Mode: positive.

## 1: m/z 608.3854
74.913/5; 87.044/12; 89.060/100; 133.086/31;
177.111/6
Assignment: C26H54O14, seen as [M+NH4]+; assigned to HO-PEG13-OH, OCCOCCOCCOCCOCCOCCOCCOCCOCCOCCOCCOCCOCCO. Likely class: Organooxygen compounds. Confidence 0.97. It comes off at 172 s.
Peak assignments: 87.044 C4H7O2+; 89.060 C4H9O2+; 133.086 C6H13O3+; 177.111 C8H17O4+
Structure candidates for C26H54O14 [M+NH4]+, most likely first: HO-PEG13-OH, OCCOCCOCCOCCOCCOCCOCCOCCOCCOCCOCCOCCOCCO (0.97); none of these (0.03)

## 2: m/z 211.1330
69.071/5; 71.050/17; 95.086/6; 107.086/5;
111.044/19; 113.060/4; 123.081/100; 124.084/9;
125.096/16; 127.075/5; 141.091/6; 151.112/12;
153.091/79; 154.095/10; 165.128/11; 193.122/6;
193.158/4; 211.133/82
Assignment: Composition C12H19O3+; not identified further. Confidence 1.00. It comes off at 276 s.
Peak assignments: 69.071 C5H9+ (loss of C7H10O3); 71.050 C4H7O+ (loss of C8H12O2); 95.086 C7H11+ (loss of C5H8O3); 107.086 C8H11+ (loss of C4H8O3); 111.044 C6H7O2+ (loss of C6H12O); 123.081 C8H11O+ (loss of C4H8O2); 125.096 C8H13O+ (loss of C4H6O2); 127.075 C7H11O2+ (loss of C5H8O); 141.091 C8H13O2+ (loss of C4H6O); 151.112 C10H15O+ (loss of C2H4O2); 153.091 C9H13O2+ (loss of C3H6O); 165.128 C11H17O+ (loss of CH2O2); 193.122 C12H17O2+ (loss of H2O); 211.133 precursor

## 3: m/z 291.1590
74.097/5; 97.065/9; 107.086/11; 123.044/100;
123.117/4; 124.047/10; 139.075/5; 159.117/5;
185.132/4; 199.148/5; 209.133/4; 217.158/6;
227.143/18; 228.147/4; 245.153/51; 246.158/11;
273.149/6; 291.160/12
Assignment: Likely formula C17H22O4 ([M+H]+, ion C17H23O4+). Confidence 0.96. It comes off at 325 s.
Peak assignments: 97.065 C6H9O+ (loss of C11H14O3); 107.086 C8H11+ (loss of C9H12O4); 123.044 C7H7O2+ (loss of C10H16O2); 139.075 C8H11O2+ (loss of C9H12O2); 159.117 C12H15+ (loss of C5H8O4); 199.148 C15H19+ (loss of C2H4O4); 209.133 C16H17+ (loss of CH6O4); 217.158 C15H21O+ (loss of C2H2O3); 227.143 C16H19O+ (loss of CH2O2 + H2O); 245.153 C16H21O2+ (loss of CH2O2); 273.149 C17H21O3+ (loss of H2O); 291.160 precursor
Structure candidates for C17H22O4 [M+H]+, most likely first: CC1(C(=O)O)CCCC2(C)C3CCC(=O)C=C3C(=O)CC12 (0.11); none of these (0.89)

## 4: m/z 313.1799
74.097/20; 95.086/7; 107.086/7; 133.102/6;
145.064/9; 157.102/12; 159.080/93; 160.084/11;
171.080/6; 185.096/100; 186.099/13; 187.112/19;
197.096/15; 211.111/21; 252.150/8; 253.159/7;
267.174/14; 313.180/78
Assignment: Composition C20H25O3+; not identified further. Likely class: Prenol lipids. Confidence 1.00. It comes off at 343 s.
Peak assignments: 95.086 C7H11+; 107.086 C8H11+; 133.102 C10H13+ (loss of C10H12O3); 145.064 C10H9O+ (loss of C10H16O2); 157.102 C12H13+ (loss of C8H12O3); 159.080 C11H11O+ (loss of C9H14O2); 171.080 C12H11O+ (loss of C8H14O2); 185.096 C13H13O+ (loss of C7H12O2); 187.112 C13H15O+ (loss of C7H10O2); 197.096 C14H13O+ (loss of C6H12O2); 211.111 C15H15O+ (loss of C5H10O2); 253.159 C18H21O+ (loss of C2H4O2); 267.174 C19H23O+ (loss of CH2O2); 313.180 precursor

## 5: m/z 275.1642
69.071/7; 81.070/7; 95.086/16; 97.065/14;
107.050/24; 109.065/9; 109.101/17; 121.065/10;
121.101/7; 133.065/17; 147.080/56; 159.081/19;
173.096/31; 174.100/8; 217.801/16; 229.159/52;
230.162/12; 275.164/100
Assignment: Composition C17H23O3+; not identified further. Confidence 1.00. It comes off at 360 s.
Peak assignments: 69.071 C5H9+; 81.070 C6H9+ (loss of C11H14O3); 95.086 C7H11+ (loss of C10H12O3); 97.065 C6H9O+ (loss of C11H14O2); 107.050 C7H7O+ (loss of C10H16O2); 109.065 C7H9O+ (loss of C10H14O2); 109.101 C8H13+ (loss of C9H10O3); 121.065 C8H9O+ (loss of C9H14O2); 121.101 C9H13+ (loss of C8H10O3); 133.065 C9H9O+ (loss of C8H14O2); 147.080 C10H11O+ (loss of C7H12O2); 159.081 C11H11O+ (loss of C6H12O2); 173.096 C12H13O+ (loss of C5H10O2); 229.159 C16H21O+ (loss of CH2O2); 275.164 precursor

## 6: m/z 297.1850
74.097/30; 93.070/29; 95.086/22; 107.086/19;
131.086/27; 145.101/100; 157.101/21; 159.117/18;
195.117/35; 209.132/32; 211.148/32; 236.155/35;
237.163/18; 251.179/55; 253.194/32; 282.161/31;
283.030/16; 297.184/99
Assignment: Composition C20H25O2+; not identified further. Likely class: Prenol lipids. Confidence 1.00. It comes off at 389 s.
Peak assignments: 93.070 C7H9+; 95.086 C7H11+; 107.086 C8H11+ (loss of C12H14O2); 131.086 C10H11+ (loss of C10H14O2); 145.101 C11H13+ (loss of C9H12O2); 157.101 C12H13+ (loss of C8H12O2); 159.117 C12H15+ (loss of C8H10O2); 195.117 C15H15+ (loss of C5H10O2); 209.132 C16H17+ (loss of C4H8O2); 211.148 C16H19+ (loss of C4H6O2); 237.163 C18H21+ (loss of C2H4O2); 251.179 C19H23+ (loss of CH2O2); 282.161 C19H22O2+•; 297.184 precursor

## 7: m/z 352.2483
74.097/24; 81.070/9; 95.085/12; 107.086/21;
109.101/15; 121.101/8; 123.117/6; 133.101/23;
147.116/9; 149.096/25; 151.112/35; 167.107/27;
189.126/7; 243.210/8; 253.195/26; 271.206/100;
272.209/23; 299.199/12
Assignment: Composition C20H34NO4+; not identified further. Confidence 1.00. It comes off at 428 s.
Peak assignments: 81.070 C6H9+; 95.085 C7H11+; 107.086 C8H11+; 109.101 C8H13+; 121.101 C9H13+; 123.117 C9H15+; 133.101 C10H13+; 147.116 C11H15+; 149.096 C10H13O+; 151.112 C10H15O+; 167.107 C10H15O2+ (loss of C10H19NO2); 243.210 C18H27+ (loss of C2H7NO4); 253.195 C19H25+ (loss of CH9NO4); 271.206 C19H27O+ (loss of CH7NO3)

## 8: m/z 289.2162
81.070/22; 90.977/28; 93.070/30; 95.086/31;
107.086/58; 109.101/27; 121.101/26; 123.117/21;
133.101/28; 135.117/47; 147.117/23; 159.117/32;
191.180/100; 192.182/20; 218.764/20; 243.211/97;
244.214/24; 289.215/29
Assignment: Composition C19H29O2+; not identified further. Likely class: Prenol lipids. Confidence 1.00. It comes off at 433 s.
Peak assignments: 81.070 C6H9+; 93.070 C7H9+ (loss of C12H20O2); 95.086 C7H11+ (loss of C12H18O2); 107.086 C8H11+ (loss of C11H18O2); 109.101 C8H13+ (loss of C11H16O2); 121.101 C9H13+ (loss of C10H16O2); 123.117 C9H15+ (loss of C10H14O2); 133.101 C10H13+ (loss of C9H16O2); 135.117 C10H15+ (loss of C9H14O2); 147.117 C11H15+ (loss of C8H14O2); 159.117 C12H15+ (loss of C7H14O2); 191.180 C14H23+ (loss of C5H6O2); 243.211 C18H27+ (loss of CH2O2); 289.215 precursor

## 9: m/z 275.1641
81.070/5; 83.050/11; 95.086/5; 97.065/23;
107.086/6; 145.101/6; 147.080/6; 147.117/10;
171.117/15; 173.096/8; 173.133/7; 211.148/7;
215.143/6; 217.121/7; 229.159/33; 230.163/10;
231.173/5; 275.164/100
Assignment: Composition C17H23O3+; not identified further. Confidence 1.00. It comes off at 443 s.
Peak assignments: 81.070 C6H9+ (loss of C11H14O3); 83.050 C5H7O+ (loss of C12H16O2); 95.086 C7H11+ (loss of C10H12O3); 97.065 C6H9O+ (loss of C11H14O2); 107.086 C8H11+ (loss of C9H12O3); 145.101 C11H13+ (loss of C6H10O3); 147.080 C10H11O+ (loss of C7H12O2); 147.117 C11H15+ (loss of C6H8O3); 171.117 C13H15+ (loss of C4H8O3); 173.096 C12H13O+ (loss of C5H10O2); 173.133 C13H17+ (loss of C4H6O3); 211.148 C16H19+ (loss of CH2O2 + H2O); 215.143 C15H19O+ (loss of C2H4O2); 229.159 C16H21O+ (loss of CH2O2); 275.164 precursor

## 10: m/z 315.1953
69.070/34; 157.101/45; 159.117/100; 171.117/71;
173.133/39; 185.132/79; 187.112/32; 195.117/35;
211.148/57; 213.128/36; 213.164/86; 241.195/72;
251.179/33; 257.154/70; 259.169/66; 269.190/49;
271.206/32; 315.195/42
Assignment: Composition C20H27O3+; not identified further. Confidence 1.00. It comes off at 445 s.
Peak assignments: 69.070 C5H9+; 157.101 C12H13+ (loss of C8H14O3); 159.117 C12H15+ (loss of C8H12O3); 171.117 C13H15+ (loss of C7H12O3); 173.133 C13H17+ (loss of C7H10O3); 185.132 C14H17+ (loss of C6H10O3); 187.112 C13H15O+ (loss of C7H12O2); 195.117 C15H15+ (loss of C5H12O3); 211.148 C16H19+ (loss of C4H8O3); 213.128 C15H17O+ (loss of C5H10O2); 213.164 C16H21+ (loss of C4H6O3); 241.195 C18H25+ (loss of C2H2O3); 251.179 C19H23+ (loss of CH2O2 + H2O); 257.154 C17H21O2+ (loss of C3H6O); 259.169 C17H23O2+ (loss of C3H4O); 269.190 C19H25O+ (loss of CH2O2); 271.206 C19H27O+ (loss of CO2); 315.195 precursor

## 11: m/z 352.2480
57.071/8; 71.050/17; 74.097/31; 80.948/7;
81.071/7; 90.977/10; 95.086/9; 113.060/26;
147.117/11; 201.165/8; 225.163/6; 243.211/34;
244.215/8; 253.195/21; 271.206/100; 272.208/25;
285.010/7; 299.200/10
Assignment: Composition C20H34NO4+; not identified further. Confidence 1.00. It comes off at 450 s.
Peak assignments: 57.071 C4H9+; 71.050 C4H7O+; 81.071 C6H9+; 95.086 C7H11+; 113.060 C6H9O2+; 147.117 C11H15+; 201.165 C15H21+ (loss of C5H13NO4); 225.163 C17H21+ (loss of C3H13NO4); 243.211 C18H27+ (loss of C2H7NO4); 253.195 C19H25+ (loss of CH9NO4); 271.206 C19H27O+ (loss of CH7NO3); 299.200 C20H27O2+ (loss of 2 H2O + NH3)

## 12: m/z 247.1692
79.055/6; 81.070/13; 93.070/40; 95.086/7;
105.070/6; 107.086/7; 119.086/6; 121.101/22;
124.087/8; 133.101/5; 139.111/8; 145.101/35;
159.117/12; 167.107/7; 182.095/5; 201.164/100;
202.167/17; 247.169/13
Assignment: Likely formula C16H22O2 ([M+H]+, ion C16H23O2+). Confidence 0.86. It comes off at 450 s.
Peak assignments: 79.055 C6H7+ (loss of C10H16O2); 81.070 C6H9+ (loss of C10H14O2); 93.070 C7H9+ (loss of C9H14O2); 95.086 C7H11+ (loss of C9H12O2); 105.070 C8H9+ (loss of C8H14O2); 107.086 C8H11+ (loss of C8H12O2); 119.086 C9H11+ (loss of C7H12O2); 121.101 C9H13+ (loss of C7H10O2); 133.101 C10H13+ (loss of C6H10O2); 139.111 C9H15O+ (loss of C7H8O); 145.101 C11H13+ (loss of C5H10O2); 159.117 C12H15+ (loss of C4H8O2); 167.107 C10H15O2+ (loss of C6H8); 201.164 C15H21+ (loss of CH2O2); 247.169 precursor

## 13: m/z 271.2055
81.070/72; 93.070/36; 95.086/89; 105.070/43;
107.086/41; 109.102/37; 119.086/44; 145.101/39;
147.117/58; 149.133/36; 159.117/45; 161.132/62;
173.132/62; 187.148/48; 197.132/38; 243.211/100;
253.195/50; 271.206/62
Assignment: Composition C19H27O+; not identified further. Confidence 1.00. Possibly an in-source product of scan 11. It comes off at 453 s.
Peak assignments: 81.070 C6H9+ (loss of C13H18O); 93.070 C7H9+ (loss of C12H18O); 95.086 C7H11+ (loss of C12H16O); 105.070 C8H9+ (loss of C11H18O); 107.086 C8H11+ (loss of C11H16O); 109.102 C8H13+ (loss of C11H14O); 119.086 C9H11+ (loss of C10H16O); 145.101 C11H13+ (loss of C8H14O); 147.117 C11H15+ (loss of C8H12O); 149.133 C11H17+ (loss of C8H10O); 159.117 C12H15+ (loss of C7H12O); 161.132 C12H17+ (loss of C7H10O); 173.132 C13H17+ (loss of C6H10O); 187.148 C14H19+ (loss of C5H8O); 197.132 C15H17+ (loss of C4H10O); 243.211 C18H27+ (loss of CO); 253.195 C19H25+ (loss of H2O); 271.206 precursor

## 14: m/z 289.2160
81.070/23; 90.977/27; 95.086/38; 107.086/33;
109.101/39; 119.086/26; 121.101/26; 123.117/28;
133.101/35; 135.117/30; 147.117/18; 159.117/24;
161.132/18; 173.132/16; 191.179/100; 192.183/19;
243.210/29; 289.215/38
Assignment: Composition C19H29O2+; not identified further. Confidence 1.00. It comes off at 453 s.
Peak assignments: 81.070 C6H9+; 95.086 C7H11+ (loss of C12H18O2); 107.086 C8H11+ (loss of C11H18O2); 109.101 C8H13+ (loss of C11H16O2); 119.086 C9H11+ (loss of C10H18O2); 121.101 C9H13+ (loss of C10H16O2); 123.117 C9H15+ (loss of C10H14O2); 133.101 C10H13+ (loss of C9H16O2); 135.117 C10H15+ (loss of C9H14O2); 147.117 C11H15+ (loss of C8H14O2); 159.117 C12H15+ (loss of C7H14O2); 161.132 C12H17+ (loss of C7H12O2); 173.132 C13H17+ (loss of C6H12O2); 191.179 C14H23+ (loss of C5H6O2); 243.210 C18H27+ (loss of CH2O2); 289.215 precursor

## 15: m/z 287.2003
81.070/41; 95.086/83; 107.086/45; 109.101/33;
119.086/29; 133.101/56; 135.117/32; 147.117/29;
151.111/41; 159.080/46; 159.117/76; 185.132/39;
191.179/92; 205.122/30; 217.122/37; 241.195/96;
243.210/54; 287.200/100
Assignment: Composition C19H27O2+; not identified further. Confidence 1.00. It comes off at 455 s.
Peak assignments: 81.070 C6H9+; 95.086 C7H11+ (loss of C12H16O2); 107.086 C8H11+ (loss of C11H16O2); 109.101 C8H13+ (loss of C11H14O2); 119.086 C9H11+ (loss of C10H16O2); 133.101 C10H13+ (loss of C9H14O2); 135.117 C10H15+ (loss of C9H12O2); 147.117 C11H15+ (loss of C8H12O2); 151.111 C10H15O+ (loss of C9H12O); 159.080 C11H11O+ (loss of C8H16O); 159.117 C12H15+ (loss of C7H12O2); 185.132 C14H17+ (loss of C5H10O2); 191.179 C14H23+ (loss of C5H4O2); 205.122 C13H17O2+ (loss of C6H10); 217.122 C14H17O2+ (loss of C5H10); 241.195 C18H25+ (loss of CH2O2); 243.210 C18H27+ (loss of CO2); 287.200 precursor

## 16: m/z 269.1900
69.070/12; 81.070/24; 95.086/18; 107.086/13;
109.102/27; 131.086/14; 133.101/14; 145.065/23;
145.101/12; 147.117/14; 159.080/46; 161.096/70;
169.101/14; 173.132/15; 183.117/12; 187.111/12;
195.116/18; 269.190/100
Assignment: Composition C19H25O+; not identified further. Confidence 1.00. It comes off at 468 s.
Peak assignments: 69.070 C5H9+; 81.070 C6H9+ (loss of C13H16O); 95.086 C7H11+ (loss of C12H14O); 107.086 C8H11+ (loss of C11H14O); 109.102 C8H13+ (loss of C11H12O); 131.086 C10H11+ (loss of C9H14O); 133.101 C10H13+ (loss of C9H12O); 145.065 C10H9O+ (loss of C9H16); 145.101 C11H13+ (loss of C8H12O); 147.117 C11H15+ (loss of C8H10O); 159.080 C11H11O+ (loss of C8H14); 161.096 C11H13O+ (loss of C8H12); 169.101 C13H13+ (loss of C6H12O); 173.132 C13H17+ (loss of C6H8O); 183.117 C14H15+ (loss of C5H10O); 187.111 C13H15O+ (loss of C6H10); 195.116 C15H15+ (loss of C4H10O); 269.190 precursor

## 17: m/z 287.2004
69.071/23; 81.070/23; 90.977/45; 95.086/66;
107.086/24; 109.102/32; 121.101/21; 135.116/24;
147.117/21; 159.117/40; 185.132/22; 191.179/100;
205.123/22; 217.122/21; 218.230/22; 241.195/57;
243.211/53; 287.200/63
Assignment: Composition C19H27O2+; not identified further. Confidence 0.98. It comes off at 495 s.
Peak assignments: 69.071 C5H9+; 81.070 C6H9+; 95.086 C7H11+ (loss of C12H16O2); 107.086 C8H11+ (loss of C11H16O2); 109.102 C8H13+ (loss of C11H14O2); 121.101 C9H13+ (loss of C10H14O2); 135.116 C10H15+ (loss of C9H12O2); 147.117 C11H15+ (loss of C8H12O2); 159.117 C12H15+ (loss of C7H12O2); 185.132 C14H17+ (loss of C5H10O2); 191.179 C14H23+ (loss of C5H4O2); 205.123 C13H17O2+ (loss of C6H10); 217.122 C14H17O2+ (loss of C5H10); 241.195 C18H25+ (loss of CH2O2); 243.211 C18H27+ (loss of CO2); 287.200 precursor

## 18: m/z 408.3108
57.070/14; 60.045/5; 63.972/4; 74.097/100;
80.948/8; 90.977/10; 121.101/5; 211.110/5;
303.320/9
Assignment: Composition C24H42NO4+; not identified further. Confidence 0.95. It comes off at 499 s.
Peak assignments: 57.070 C4H9+; 60.045 C2H6NO+; 74.097 C4H12N+; 121.101 C9H13+

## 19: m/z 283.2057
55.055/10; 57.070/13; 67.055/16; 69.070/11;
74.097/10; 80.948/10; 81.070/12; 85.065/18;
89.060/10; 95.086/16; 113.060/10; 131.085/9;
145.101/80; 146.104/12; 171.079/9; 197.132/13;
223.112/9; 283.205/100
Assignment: Composition C20H27O+; not identified further. Confidence 0.93. It comes off at 512 s.
Peak assignments: 55.055 C4H7+; 57.070 C4H9+; 67.055 C5H7+; 69.070 C5H9+; 81.070 C6H9+; 85.065 C5H9O+ (loss of C15H18); 95.086 C7H11+ (loss of C13H16O); 131.085 C10H11+ (loss of C10H16O); 145.101 C11H13+ (loss of C9H14O); 197.132 C15H17+ (loss of C5H10O); 283.205 precursor
Structure candidates for C20H26O [M+H]+, most likely first: 3,4-didehydroretinal, CC(C=CC=C(C)C=CC1=C(C)C=CCC1(C)C)=CC=O (0.21); CC1C=CC2(C)C(=C1)C=CC1C2CCC2(C)C(=O)CCC12 (0.06); none of these (0.73)

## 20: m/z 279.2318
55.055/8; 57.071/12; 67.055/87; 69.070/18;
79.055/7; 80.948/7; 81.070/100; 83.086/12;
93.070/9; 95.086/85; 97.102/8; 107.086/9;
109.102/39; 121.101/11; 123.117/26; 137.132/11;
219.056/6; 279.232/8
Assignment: Composition C18H31O2+; not identified further. Likely class: Fatty Acyls. Confidence 1.00. It comes off at 513 s.
Peak assignments: 55.055 C4H7+; 57.071 C4H9+; 67.055 C5H7+; 69.070 C5H9+; 79.055 C6H7+; 81.070 C6H9+ (loss of C12H22O2); 83.086 C6H11+ (loss of C12H20O2); 93.070 C7H9+ (loss of C11H22O2); 95.086 C7H11+ (loss of C11H20O2); 97.102 C7H13+ (loss of C11H18O2); 107.086 C8H11+ (loss of C10H20O2); 109.102 C8H13+ (loss of C10H18O2); 121.101 C9H13+ (loss of C9H18O2); 123.117 C9H15+ (loss of C9H16O2); 137.132 C10H17+ (loss of C8H14O2); 279.232 precursor

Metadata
Source given for the study: environmental samples
MS platform: Q Exactive HF
Preparation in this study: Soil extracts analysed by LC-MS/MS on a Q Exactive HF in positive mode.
Setting: forest
Method: positive mode LC-MS/MS, Q Exactive HF
Material: forest soil
Data set: Tuebingen Forest Soil Meta-Metabolome
MassIVE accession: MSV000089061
